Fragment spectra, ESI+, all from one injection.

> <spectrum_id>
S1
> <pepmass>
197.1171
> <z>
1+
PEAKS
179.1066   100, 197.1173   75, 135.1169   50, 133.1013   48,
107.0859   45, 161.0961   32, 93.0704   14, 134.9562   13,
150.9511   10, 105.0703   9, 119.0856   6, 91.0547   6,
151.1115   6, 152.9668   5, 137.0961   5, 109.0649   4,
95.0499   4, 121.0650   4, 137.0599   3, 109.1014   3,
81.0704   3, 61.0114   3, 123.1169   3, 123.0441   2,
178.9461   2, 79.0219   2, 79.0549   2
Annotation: Level 2: Loliolide | C11H16O3 | [M+H]+ | CC1(C)CC(O)CC2(C)OC(=O)C=C12. Compound class: Organoheterocyclic compounds > Benzofurans. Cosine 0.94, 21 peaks. tR 1.6 min.
Peak formulas, by exact mass: 79.0549 = C6H7+; 81.0704 = C6H9+; 91.0547 = C7H7+; 93.0704 = C7H9+; 95.0499 = C6H7O+; 105.0703 = C8H9+ (C3H8O3 lost); 107.0859 = C8H11+ (C3H6O3 lost); 109.0649 = C7H9O+ (C4H8O2 lost); 109.1014 = C8H13+ (C3H4O3 lost); 119.0856 = C9H11+ (C2H6O3 lost); 121.0650 = C8H9O+ (C3H8O2 lost); 123.0441 = C7H7O2+ (C4H10O lost); 123.1169 = C9H15+ (C2H2O3 lost); 133.1013 = C10H13+ (CH2O2 + H2O lost); 135.1169 = C10H15+ (CH2O3 lost); 137.0599 = C8H9O2+ (C3H8O lost); 137.0961 = C9H13O+ (C2H4O2 lost); 151.1115 = C10H15O+ (CH2O2 lost); 161.0961 = C11H13O+ (2 H2O lost); 179.1066 = C11H15O2+ (H2O lost); 197.1173 = C11H17O3+ (precursor)

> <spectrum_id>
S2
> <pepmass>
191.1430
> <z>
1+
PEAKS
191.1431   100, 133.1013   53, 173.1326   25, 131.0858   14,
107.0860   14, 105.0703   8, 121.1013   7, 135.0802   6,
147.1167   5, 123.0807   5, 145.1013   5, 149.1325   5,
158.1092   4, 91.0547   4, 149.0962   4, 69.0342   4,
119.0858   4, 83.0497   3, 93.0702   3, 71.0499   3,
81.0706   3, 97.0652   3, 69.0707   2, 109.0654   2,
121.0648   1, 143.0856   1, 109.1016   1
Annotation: Composition C13H19O+; not identified further. Estimated probability 1.00. tR 1.6 min.
Peak formulas, by exact mass: 69.0342 = C4H5O+; 69.0707 = C5H9+; 71.0499 = C4H7O+; 81.0706 = C6H9+; 83.0497 = C5H7O+; 91.0547 = C7H7+; 93.0702 = C7H9+ (C6H10O lost); 97.0652 = C6H9O+ (C7H10 lost); 105.0703 = C8H9+ (C5H10O lost); 107.0860 = C8H11+ (C5H8O lost); 109.0654 = C7H9O+ (C6H10 lost); 119.0858 = C9H11+ (C4H8O lost); 121.1013 = C9H13+ (C4H6O lost); 123.0807 = C8H11O+ (C5H8 lost); 131.0858 = C10H11+ (C3H8O lost); 133.1013 = C10H13+ (C3H6O lost); 135.0802 = C9H11O+ (C4H8 lost); 145.1013 = C11H13+ (C2H6O lost); 147.1167 = C11H15+ (C2H4O lost); 149.0962 = C10H13O+ (C3H6 lost); 149.1325 = C11H17+ (C2H2O lost); 173.1326 = C13H17+ (H2O lost); 191.1431 = C13H19O+ (precursor)

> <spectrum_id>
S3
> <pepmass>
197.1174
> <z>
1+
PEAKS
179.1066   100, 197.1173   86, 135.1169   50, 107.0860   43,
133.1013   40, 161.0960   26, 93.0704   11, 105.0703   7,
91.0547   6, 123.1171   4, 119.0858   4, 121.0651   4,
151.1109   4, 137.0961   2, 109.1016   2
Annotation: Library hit: Loliolide; C11H16O3; [M+H]+; CC1(C)CC(O)CC2(C)OC(=O)C=C12. Compound class: Organoheterocyclic compounds / Benzofurans. tR 1.7 min.
Peak formulas, by exact mass: 91.0547 = C7H7+; 93.0704 = C7H9+; 105.0703 = C8H9+ (C3H8O3 lost); 107.0860 = C8H11+ (C3H6O3 lost); 109.1016 = C8H13+ (C3H4O3 lost); 119.0858 = C9H11+ (C2H6O3 lost); 121.0651 = C8H9O+ (C3H8O2 lost); 123.1171 = C9H15+ (C2H2O3 lost); 133.1013 = C10H13+ (CH2O2 + H2O lost); 135.1169 = C10H15+ (CH2O3 lost); 137.0961 = C9H13O+ (C2H4O2 lost); 161.0960 = C11H13O+ (2 H2O lost); 179.1066 = C11H15O2+ (H2O lost); 197.1173 = C11H17O3+ (precursor)

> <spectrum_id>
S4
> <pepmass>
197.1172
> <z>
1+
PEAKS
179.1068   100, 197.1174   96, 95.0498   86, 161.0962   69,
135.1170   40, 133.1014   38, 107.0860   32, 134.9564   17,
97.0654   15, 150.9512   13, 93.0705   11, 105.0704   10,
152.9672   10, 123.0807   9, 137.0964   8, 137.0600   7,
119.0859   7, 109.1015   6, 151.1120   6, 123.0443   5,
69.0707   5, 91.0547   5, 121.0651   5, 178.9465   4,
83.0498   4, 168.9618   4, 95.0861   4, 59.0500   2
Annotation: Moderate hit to Loliolide, CC1(C)CC(O)CC2(C)OC(=O)C=C12; C11H16O3 as [M+H]+. The formula is firmer than the structure. Class: Organoheterocyclic compounds > Benzofurans. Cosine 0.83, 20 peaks. tR 1.8 min.
Peak formulas, by exact mass: 83.0498 = C5H7O+; 91.0547 = C7H7+; 93.0705 = C7H9+; 95.0498 = C6H7O+; 95.0861 = C7H11+; 105.0704 = C8H9+ (C3H8O3 lost); 107.0860 = C8H11+ (C3H6O3 lost); 109.1015 = C8H13+ (C3H4O3 lost); 119.0859 = C9H11+ (C2H6O3 lost); 121.0651 = C8H9O+ (C3H8O2 lost); 123.0443 = C7H7O2+ (C4H10O lost); 123.0807 = C8H11O+ (C3H6O2 lost); 133.1014 = C10H13+ (CH2O2 + H2O lost); 135.1170 = C10H15+ (CH2O3 lost); 137.0600 = C8H9O2+ (C3H8O lost); 137.0964 = C9H13O+ (C2H4O2 lost); 151.1120 = C10H15O+ (CH2O2 lost); 161.0962 = C11H13O+ (2 H2O lost); 179.1068 = C11H15O2+ (H2O lost); 197.1174 = C11H17O3+ (precursor)

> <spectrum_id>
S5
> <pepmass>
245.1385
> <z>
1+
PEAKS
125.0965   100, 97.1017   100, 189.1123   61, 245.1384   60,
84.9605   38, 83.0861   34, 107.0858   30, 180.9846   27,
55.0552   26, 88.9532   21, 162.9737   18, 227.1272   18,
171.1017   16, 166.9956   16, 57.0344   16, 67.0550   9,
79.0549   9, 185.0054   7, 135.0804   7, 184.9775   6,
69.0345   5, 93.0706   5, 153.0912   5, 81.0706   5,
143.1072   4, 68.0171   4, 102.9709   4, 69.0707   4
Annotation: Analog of Diethyl 2-methyl-3-oxosuccinate (CCOC(=O)C(=O)C(C)C(=O)OCC); mass difference +42.0470, +C3H6. Ion C12H21O5+, neutral C12H20O5. The scaffold is a hypothesis. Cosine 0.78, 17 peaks. tR 1.8 min.
Peak formulas, by exact mass: 55.0552 = C4H7+; 57.0344 = C3H5O+; 67.0550 = C5H7+; 69.0345 = C4H5O+; 69.0707 = C5H9+; 79.0549 = C6H7+; 81.0706 = C6H9+; 83.0861 = C6H11+; 93.0706 = C7H9+; 97.1017 = C7H13+; 107.0858 = C8H11+; 125.0965 = C8H13O+; 135.0804 = C9H11O+; 153.0912 = C9H13O2+ (C3H8O3 lost); 171.1017 = C9H15O3+ (C3H6O2 lost); 189.1123 = C9H17O4+ (C3H4O lost); 245.1384 = C12H21O5+ (precursor)

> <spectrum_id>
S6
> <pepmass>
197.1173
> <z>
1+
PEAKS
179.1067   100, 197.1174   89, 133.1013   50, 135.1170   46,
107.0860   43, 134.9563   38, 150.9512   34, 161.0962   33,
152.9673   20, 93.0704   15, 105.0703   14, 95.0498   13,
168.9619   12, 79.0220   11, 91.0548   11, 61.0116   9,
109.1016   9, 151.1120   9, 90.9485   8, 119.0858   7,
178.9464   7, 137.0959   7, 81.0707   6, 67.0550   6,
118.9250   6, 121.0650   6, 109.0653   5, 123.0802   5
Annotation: Level 3: C11H16O3 | [M+H]+ | Loliolide or isomer | CC1(C)CC(O)CC2(C)OC(=O)C=C12. (Organoheterocyclic compounds > Benzofurans). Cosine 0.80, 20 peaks. tR 1.8 min.
Peak formulas, by exact mass: 81.0707 = C6H9+; 91.0548 = C7H7+; 93.0704 = C7H9+; 95.0498 = C6H7O+; 105.0703 = C8H9+ (C3H8O3 lost); 107.0860 = C8H11+ (C3H6O3 lost); 109.0653 = C7H9O+ (C4H8O2 lost); 109.1016 = C8H13+ (C3H4O3 lost); 119.0858 = C9H11+ (C2H6O3 lost); 121.0650 = C8H9O+ (C3H8O2 lost); 123.0802 = C8H11O+ (C3H6O2 lost); 133.1013 = C10H13+ (CH2O2 + H2O lost); 135.1170 = C10H15+ (CH2O3 lost); 137.0959 = C9H13O+ (C2H4O2 lost); 151.1120 = C10H15O+ (CH2O2 lost); 161.0962 = C11H13O+ (2 H2O lost); 179.1067 = C11H15O2+ (H2O lost); 197.1174 = C11H17O3+ (precursor)

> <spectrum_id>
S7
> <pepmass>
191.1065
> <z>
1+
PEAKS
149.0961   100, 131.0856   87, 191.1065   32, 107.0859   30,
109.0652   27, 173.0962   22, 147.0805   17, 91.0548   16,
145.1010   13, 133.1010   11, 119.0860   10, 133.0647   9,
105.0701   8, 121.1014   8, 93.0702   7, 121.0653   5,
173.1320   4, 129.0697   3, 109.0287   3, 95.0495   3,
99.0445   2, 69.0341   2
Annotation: Composition C12H15O2+; not identified further. Estimated probability 1.00. tR 1.8 min.
Peak formulas, by exact mass: 91.0548 = C7H7+; 93.0702 = C7H9+ (C5H6O2 lost); 105.0701 = C8H9+ (C4H6O2 lost); 107.0859 = C8H11+ (C4H4O2 lost); 109.0652 = C7H9O+ (C5H6O lost); 119.0860 = C9H11+ (C3H4O2 lost); 121.0653 = C8H9O+ (C4H6O lost); 121.1014 = C9H13+ (C3H2O2 lost); 131.0856 = C10H11+ (C2H4O2 lost); 133.0647 = C9H9O+ (C3H6O lost); 133.1010 = C10H13+ (C2H2O2 lost); 145.1010 = C11H13+ (CH2O2 lost); 147.0805 = C10H11O+ (C2H4O lost); 149.0961 = C10H13O+ (C2H2O lost); 173.0962 = C12H13O+ (H2O lost); 191.1065 = C12H15O2+ (precursor)

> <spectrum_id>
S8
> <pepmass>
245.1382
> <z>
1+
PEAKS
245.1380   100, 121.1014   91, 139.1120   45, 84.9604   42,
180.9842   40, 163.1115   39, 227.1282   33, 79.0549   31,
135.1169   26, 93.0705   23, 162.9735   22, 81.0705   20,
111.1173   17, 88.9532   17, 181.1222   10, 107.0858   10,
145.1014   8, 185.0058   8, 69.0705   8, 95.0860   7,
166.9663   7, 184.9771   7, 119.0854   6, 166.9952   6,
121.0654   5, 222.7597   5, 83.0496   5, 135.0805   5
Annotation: Composition C12H21O5+; not identified further. Another ion of the same compound would help confirm this. Estimated probability 0.98. tR 2.0 min.
Peak formulas, by exact mass: 69.0705 = C5H9+; 79.0549 = C6H7+; 81.0705 = C6H9+; 83.0496 = C5H7O+; 93.0705 = C7H9+; 95.0860 = C7H11+; 107.0858 = C8H11+; 111.1173 = C8H15+; 119.0854 = C9H11+; 121.0654 = C8H9O+; 121.1014 = C9H13+; 135.0805 = C9H11O+; 135.1169 = C10H15+; 139.1120 = C9H15O+; 145.1014 = C11H13+; 163.1115 = C11H15O+ (CH6O4 lost); 181.1222 = C11H17O2+ (CH2O2 + H2O lost); 227.1282 = C12H19O4+ (H2O lost); 245.1380 = C12H21O5+ (precursor)

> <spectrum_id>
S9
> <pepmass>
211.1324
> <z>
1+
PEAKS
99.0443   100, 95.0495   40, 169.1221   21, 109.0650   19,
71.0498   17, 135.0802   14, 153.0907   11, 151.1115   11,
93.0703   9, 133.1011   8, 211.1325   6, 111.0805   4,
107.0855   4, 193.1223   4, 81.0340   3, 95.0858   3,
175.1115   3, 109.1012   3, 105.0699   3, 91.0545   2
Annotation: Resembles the [M+H-H2O]+ spectrum of 4-[(1S,2R,4S)-1,2,4-trihydroxy-2,6,6-trimethylcyclohexyl]but-3-en-2-one (CC(=O)C=CC1(O)C(C)(C)CC(O)CC1(C)O, m/z 225.1485); the precursor differs by -CH2. That gives C12H19O3+. The link is tentative. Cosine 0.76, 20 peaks. tR 2.0 min.
Peak formulas, by exact mass: 71.0498 = C4H7O+; 81.0340 = C5H5O+; 91.0545 = C7H7+; 93.0703 = C7H9+; 95.0495 = C6H7O+; 95.0858 = C7H11+; 99.0443 = C5H7O2+; 105.0699 = C8H9+; 107.0855 = C8H11+; 109.0650 = C7H9O+; 109.1012 = C8H13+; 133.1011 = C10H13+ (C2H6O3 lost); 135.0802 = C9H11O+ (C3H8O2 lost); 151.1115 = C10H15O+ (C2H4O2 lost); 153.0907 = C9H13O2+ (C3H6O lost); 169.1221 = C10H17O2+ (C2H2O lost); 193.1223 = C12H17O2+ (H2O lost); 211.1325 = C12H19O3+ (precursor)

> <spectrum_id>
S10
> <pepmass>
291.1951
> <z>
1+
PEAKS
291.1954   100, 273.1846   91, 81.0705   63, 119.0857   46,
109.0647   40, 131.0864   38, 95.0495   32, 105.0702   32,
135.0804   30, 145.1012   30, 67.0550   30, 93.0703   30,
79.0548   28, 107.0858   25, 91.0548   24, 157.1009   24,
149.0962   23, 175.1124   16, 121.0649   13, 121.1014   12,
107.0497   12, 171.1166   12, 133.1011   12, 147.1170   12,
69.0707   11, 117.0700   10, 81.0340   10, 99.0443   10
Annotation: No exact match. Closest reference: FA 18:2;O3 ([M+H-2H2O]+ 293.2111), shifted by -2.0157 (-H2). That gives C18H27O3+. The scaffold is a hypothesis. tR 2.0 min.
Peak formulas, by exact mass: 67.0550 = C5H7+; 69.0707 = C5H9+; 79.0548 = C6H7+; 81.0705 = C6H9+; 91.0548 = C7H7+; 93.0703 = C7H9+; 95.0495 = C6H7O+; 105.0702 = C8H9+; 107.0497 = C7H7O+; 107.0858 = C8H11+; 109.0647 = C7H9O+; 117.0700 = C9H9+; 119.0857 = C9H11+; 121.0649 = C8H9O+; 121.1014 = C9H13+; 131.0864 = C10H11+; 133.1011 = C10H13+; 135.0804 = C9H11O+; 145.1012 = C11H13+; 147.1170 = C11H15+; 149.0962 = C10H13O+; 157.1009 = C12H13+; 171.1166 = C13H15+; 273.1846 = C18H25O2+ (H2O lost); 291.1954 = C18H27O3+ (precursor)

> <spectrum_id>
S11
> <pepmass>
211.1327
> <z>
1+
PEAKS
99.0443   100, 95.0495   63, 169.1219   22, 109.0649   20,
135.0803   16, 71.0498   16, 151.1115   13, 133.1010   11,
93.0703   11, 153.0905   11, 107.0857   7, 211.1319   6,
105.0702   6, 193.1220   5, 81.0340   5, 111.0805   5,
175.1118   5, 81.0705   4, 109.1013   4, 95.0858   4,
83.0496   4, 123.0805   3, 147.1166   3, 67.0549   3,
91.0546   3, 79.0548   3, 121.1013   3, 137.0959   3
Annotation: Level 3: related to the [M+H-H2O]+ ion of 4-[(1S,2R,4S)-1,2,4-trihydroxy-2,6,6-trimethylcyclohexyl]but-3-en-2-one, CC(=O)C=CC1(O)C(C)(C)CC(O)CC1(C)O, with -CH2 (-14.0157 Da). That gives C12H19O3+. The scaffold is a hypothesis. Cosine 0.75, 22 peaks. tR 2.1 min.
Peak formulas, by exact mass: 67.0549 = C5H7+; 71.0498 = C4H7O+; 79.0548 = C6H7+; 81.0340 = C5H5O+; 81.0705 = C6H9+; 83.0496 = C5H7O+; 91.0546 = C7H7+; 93.0703 = C7H9+; 95.0495 = C6H7O+; 95.0858 = C7H11+; 99.0443 = C5H7O2+; 105.0702 = C8H9+; 107.0857 = C8H11+; 109.0649 = C7H9O+; 109.1013 = C8H13+; 121.1013 = C9H13+ (C3H6O3 lost); 123.0805 = C8H11O+ (C4H8O2 lost); 133.1010 = C10H13+ (C2H6O3 lost); 135.0803 = C9H11O+ (C3H8O2 lost); 147.1166 = C11H15+ (CH2O2 + H2O lost); 151.1115 = C10H15O+ (C2H4O2 lost); 169.1219 = C10H17O2+ (C2H2O lost); 193.1220 = C12H17O2+ (H2O lost); 211.1319 = C12H19O3+ (precursor)

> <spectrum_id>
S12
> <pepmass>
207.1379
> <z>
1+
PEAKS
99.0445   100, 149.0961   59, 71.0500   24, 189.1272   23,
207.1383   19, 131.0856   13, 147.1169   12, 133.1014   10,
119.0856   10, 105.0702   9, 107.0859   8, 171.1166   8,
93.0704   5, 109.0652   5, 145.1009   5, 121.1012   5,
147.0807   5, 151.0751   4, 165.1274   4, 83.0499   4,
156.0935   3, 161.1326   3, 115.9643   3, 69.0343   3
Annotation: Composition C13H19O2+; not identified further. Estimated probability 0.99. tR 2.1 min.
Peak formulas, by exact mass: 71.0500 = C4H7O+; 83.0499 = C5H7O+; 93.0704 = C7H9+; 99.0445 = C5H7O2+; 105.0702 = C8H9+; 107.0859 = C8H11+; 109.0652 = C7H9O+ (C6H10O lost); 119.0856 = C9H11+ (C4H8O2 lost); 121.1012 = C9H13+ (C4H6O2 lost); 131.0856 = C10H11+ (C3H8O2 lost); 133.1014 = C10H13+ (C3H6O2 lost); 145.1009 = C11H13+ (C2H6O2 lost); 147.0807 = C10H11O+ (C3H8O lost); 147.1169 = C11H15+ (C2H4O2 lost); 149.0961 = C10H13O+ (C3H6O lost); 151.0751 = C9H11O2+ (C4H8 lost); 165.1274 = C11H17O+ (C2H2O lost); 171.1166 = C13H15+ (2 H2O lost); 189.1272 = C13H17O+ (H2O lost); 207.1383 = C13H19O2+ (precursor)

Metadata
Species: Malleastrum horokoke
Mass spectrometer: Q Exactive
Run details: method: Q Exactive, reverse phase C18, ESI positive; material: leaves; extract: ethyl acetate (100%)
Data set: sdiv ecometabolomics toydataset
